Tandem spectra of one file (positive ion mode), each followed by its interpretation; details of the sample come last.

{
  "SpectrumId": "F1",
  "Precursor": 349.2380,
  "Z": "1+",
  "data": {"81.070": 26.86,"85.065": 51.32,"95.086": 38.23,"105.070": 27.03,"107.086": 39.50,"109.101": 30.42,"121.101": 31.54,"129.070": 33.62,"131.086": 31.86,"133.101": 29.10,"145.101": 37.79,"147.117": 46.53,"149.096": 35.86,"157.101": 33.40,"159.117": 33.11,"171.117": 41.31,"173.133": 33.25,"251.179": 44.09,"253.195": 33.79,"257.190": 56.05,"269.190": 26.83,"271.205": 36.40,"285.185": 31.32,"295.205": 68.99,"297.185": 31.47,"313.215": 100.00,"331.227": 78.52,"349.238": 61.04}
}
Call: C21H33O4+; most likely C21H32O4 as [M+H]+. No structure assigned. Likely class: Steroids and steroid derivatives. Confidence 0.72. RT 222 s.
Structure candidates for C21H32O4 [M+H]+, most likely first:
CC(=O)C1(O)CCC2C3CCC4CC(O)CCC4(C)C3C(=O)CC21C: 0.18
Alfadolone, CC12CC(=O)C3C(CCC4CC(O)CCC43C)C1CCC2C(=O)CO: 0.15
CC(=O)C1CCC2(O)C1(C)CCC1C34CCC(O)CC3CCC12OC4: 0.08
CC(=O)C1CCC2C3CC(=O)C4CC(O)C(O)CC4(C)C3CCC12C: 0.07
CC(=O)C1(O)CCC2C3CC(=O)C4CC(O)CCC4(C)C3CCC21C: 0.05
other: 0.47

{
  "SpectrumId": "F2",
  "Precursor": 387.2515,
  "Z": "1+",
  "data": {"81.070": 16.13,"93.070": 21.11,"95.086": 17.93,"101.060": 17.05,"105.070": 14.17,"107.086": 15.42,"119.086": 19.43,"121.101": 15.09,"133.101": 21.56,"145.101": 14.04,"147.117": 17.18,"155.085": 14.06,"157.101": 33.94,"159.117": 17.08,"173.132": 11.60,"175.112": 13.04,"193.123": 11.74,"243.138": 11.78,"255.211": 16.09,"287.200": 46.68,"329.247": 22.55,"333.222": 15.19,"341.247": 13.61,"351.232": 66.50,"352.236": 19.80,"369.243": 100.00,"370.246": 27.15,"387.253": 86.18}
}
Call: Composition C24H35O4+; not identified further. Likely class: Steroids and steroid derivatives. Confidence 1.00. RT 231 s.

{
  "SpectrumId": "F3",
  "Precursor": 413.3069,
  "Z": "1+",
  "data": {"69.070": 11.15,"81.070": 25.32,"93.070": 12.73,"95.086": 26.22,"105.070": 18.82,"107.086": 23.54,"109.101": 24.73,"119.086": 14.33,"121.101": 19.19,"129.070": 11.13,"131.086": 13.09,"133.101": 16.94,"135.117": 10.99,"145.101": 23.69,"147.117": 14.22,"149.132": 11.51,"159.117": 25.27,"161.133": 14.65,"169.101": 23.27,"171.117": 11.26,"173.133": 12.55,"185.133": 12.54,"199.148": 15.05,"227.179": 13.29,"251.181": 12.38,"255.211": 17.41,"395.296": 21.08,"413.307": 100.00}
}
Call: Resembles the [M+H-H2O]+ spectrum of 9-acetyl-17-hydroxy-10,14-dimethyl-20-oxahexacyclo[11.9.0.0<2,10>.0<4,9>.0<14, 19>.0<19,21>]docosane (CC(=O)C12CCCCC1CC1C3CC4OC45CC(O)CCC5(C)C3CCC12C, m/z 369.2788); the precursor differs by +C2H4O. That gives C27H41O3+. The scaffold is a hypothesis. RT 231 s.

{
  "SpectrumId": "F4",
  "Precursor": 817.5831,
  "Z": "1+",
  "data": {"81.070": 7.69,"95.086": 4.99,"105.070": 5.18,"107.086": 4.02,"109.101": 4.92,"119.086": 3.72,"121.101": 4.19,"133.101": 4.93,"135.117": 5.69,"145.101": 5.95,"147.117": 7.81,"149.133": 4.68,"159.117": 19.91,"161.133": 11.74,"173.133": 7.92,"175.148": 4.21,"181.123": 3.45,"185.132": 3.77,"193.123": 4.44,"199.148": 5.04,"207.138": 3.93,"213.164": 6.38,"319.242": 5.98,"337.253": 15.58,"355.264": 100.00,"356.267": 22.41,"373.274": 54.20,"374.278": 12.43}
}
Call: Composition C48H81O10+; not identified further. Likely class: Steroids and steroid derivatives. Confidence 1.00. RT 234 s.
Structure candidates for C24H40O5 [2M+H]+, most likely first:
Muricholic acid, CC(CCC(=O)O)C1CCC2C3C(O)C(O)C4CC(O)CCC4(C)C3CCC12C: 0.30
other: 0.70

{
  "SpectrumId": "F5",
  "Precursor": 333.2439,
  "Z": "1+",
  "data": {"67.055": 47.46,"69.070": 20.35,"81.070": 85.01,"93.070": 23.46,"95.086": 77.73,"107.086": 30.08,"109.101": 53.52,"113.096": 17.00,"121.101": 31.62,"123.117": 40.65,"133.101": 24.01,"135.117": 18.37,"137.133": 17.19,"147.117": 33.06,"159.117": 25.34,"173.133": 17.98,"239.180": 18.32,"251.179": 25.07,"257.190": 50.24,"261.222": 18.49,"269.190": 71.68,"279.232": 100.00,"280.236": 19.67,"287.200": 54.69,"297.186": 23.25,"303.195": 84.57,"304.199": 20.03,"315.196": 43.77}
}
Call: Composition C21H33O3+; not identified further. Confidence 0.99. RT 237 s.

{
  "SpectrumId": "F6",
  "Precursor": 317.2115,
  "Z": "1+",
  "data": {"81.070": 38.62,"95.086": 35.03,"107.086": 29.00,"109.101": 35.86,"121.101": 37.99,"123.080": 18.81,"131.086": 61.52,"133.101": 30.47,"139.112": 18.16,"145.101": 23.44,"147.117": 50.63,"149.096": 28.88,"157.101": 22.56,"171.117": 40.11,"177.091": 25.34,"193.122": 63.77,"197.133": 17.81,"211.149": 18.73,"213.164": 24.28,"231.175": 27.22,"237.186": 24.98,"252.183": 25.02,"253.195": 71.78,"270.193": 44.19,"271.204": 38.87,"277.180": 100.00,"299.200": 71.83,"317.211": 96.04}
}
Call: Composition C20H29O3+; not identified further. Confidence 1.00. RT 237 s.

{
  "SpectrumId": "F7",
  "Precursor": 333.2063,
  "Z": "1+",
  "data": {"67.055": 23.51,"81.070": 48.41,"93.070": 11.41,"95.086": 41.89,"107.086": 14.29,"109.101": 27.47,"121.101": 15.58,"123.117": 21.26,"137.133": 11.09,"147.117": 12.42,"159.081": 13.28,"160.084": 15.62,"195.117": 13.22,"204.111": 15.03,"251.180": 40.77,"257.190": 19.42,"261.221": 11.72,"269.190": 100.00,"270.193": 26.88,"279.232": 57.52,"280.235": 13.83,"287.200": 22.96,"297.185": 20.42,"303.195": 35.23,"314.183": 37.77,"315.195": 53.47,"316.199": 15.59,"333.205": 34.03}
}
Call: Composition C20H29O4+; not identified further. Confidence 0.99. RT 238 s.

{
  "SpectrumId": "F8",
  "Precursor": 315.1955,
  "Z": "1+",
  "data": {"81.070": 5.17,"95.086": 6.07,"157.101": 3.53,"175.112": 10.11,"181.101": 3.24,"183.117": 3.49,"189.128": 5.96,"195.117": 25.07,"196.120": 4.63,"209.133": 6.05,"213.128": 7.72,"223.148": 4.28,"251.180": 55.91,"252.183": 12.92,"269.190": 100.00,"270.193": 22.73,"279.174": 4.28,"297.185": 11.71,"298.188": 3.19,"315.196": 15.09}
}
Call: Composition C20H27O3+; not identified further. Likely class: Prenol lipids. Confidence 1.00. RT 238 s.

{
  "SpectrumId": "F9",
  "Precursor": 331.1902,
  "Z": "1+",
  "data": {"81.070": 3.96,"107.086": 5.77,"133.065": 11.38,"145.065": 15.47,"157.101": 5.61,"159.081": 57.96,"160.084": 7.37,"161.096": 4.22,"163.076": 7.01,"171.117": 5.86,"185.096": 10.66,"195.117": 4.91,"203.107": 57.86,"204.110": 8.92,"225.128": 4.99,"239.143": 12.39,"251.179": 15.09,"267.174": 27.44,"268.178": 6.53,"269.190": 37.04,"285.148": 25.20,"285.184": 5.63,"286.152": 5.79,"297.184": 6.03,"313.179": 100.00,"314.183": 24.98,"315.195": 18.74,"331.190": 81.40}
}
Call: Composition C20H27O4+; not identified further. Likely class: Prenol lipids. Confidence 1.00. RT 239 s.

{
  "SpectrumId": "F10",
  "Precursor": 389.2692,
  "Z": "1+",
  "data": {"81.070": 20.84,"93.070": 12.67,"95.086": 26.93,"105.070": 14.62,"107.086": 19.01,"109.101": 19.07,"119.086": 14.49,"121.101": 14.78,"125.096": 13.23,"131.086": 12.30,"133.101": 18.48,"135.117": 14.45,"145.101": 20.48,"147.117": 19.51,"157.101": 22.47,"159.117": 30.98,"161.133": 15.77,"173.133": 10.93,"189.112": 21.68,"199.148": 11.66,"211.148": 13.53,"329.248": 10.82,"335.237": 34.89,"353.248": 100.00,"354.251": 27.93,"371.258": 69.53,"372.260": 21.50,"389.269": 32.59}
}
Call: Composition C24H37O4+; not identified further. Likely class: Steroids and steroid derivatives. Confidence 1.00. RT 241 s.

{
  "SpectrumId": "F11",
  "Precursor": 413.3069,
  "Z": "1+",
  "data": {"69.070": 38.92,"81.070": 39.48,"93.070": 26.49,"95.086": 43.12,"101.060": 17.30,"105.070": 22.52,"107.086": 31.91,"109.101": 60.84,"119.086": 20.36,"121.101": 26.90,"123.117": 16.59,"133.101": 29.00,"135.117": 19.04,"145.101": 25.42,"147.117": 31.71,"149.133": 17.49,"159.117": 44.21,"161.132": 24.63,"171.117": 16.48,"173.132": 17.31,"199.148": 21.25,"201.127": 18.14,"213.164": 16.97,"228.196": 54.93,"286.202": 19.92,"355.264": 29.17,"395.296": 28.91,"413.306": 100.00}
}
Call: Composition C27H41O3+; not identified further. May be an in-source fragment. Confidence 1.00. RT 243 s.

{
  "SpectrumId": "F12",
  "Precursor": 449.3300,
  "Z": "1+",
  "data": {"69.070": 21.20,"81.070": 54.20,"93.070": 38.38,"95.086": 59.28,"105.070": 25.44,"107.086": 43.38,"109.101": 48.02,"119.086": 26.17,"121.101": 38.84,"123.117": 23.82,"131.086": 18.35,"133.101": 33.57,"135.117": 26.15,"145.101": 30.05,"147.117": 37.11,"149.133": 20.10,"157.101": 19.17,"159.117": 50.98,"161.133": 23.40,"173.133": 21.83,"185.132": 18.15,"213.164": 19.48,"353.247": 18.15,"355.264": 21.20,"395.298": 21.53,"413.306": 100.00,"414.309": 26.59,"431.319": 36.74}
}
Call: Composition C27H45O5+; not identified further. Confidence 0.99. RT 243 s.

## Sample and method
Sample origin: Rattus norvegicus
Mass spectrometer: Q Exactive
Preparation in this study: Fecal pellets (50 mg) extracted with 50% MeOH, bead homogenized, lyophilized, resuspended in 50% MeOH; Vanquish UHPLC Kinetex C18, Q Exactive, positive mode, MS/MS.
Material: feces
Study: ONR RatStudy
Tags: Sleep Deprivation
